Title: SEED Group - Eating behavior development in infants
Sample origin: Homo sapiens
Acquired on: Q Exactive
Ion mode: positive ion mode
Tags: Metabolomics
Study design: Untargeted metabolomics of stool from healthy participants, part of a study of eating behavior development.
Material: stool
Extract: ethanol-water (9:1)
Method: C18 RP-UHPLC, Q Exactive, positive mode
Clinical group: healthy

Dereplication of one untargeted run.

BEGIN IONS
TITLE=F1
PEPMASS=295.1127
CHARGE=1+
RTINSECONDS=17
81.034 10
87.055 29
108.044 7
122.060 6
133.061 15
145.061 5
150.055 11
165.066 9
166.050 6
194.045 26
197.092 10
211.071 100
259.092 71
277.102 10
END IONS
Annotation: Ion C10H19N2O8+, likely [M+H]+ of C10H18N2O8; structure open.
Possible structures for C10H18N2O8 [M+H]+ (probability): Fructose-asparagine, NC(=O)CC(NCC(=O)C(O)C(O)C(O)CO)C(=O)O, p=31%; NC(=O)CC(NCC1(O)OCC(O)C(O)C1O)C(=O)O, p=4%; NC(=O)CC(NC(C=O)C(O)C(O)C(O)CO)C(=O)O (in silico), p=4%; something else, p=61%

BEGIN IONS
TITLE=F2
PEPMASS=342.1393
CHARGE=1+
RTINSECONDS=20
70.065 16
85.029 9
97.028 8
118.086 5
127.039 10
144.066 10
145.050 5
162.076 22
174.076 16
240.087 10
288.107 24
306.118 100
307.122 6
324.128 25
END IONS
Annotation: Ion C12H24NO10+, likely [M+H]+ of C12H23NO10; structure open.

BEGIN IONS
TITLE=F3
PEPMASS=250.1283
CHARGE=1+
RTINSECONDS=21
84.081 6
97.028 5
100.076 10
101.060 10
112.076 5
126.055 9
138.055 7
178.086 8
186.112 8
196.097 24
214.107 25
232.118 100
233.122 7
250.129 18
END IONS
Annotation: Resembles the [M+H]+ spectrum of a known compound (CC(CO)NC(C=O)C(O)C(O)C(O)CO, m/z 238.1285); the precursor differs by +C. Ion C10H20NO6+, neutral C10H19NO6. Treat the relationship as a lead only.

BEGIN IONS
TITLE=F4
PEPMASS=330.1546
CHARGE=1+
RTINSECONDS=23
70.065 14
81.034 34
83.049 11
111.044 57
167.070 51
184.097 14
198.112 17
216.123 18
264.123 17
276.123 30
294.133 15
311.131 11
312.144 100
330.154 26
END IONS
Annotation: The ion is C15H24NO7+.

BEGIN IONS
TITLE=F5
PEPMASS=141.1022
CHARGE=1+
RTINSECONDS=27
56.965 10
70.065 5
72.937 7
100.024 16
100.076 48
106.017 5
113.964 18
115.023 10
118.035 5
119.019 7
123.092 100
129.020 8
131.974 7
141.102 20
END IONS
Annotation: The ion is C7H13N2O+.
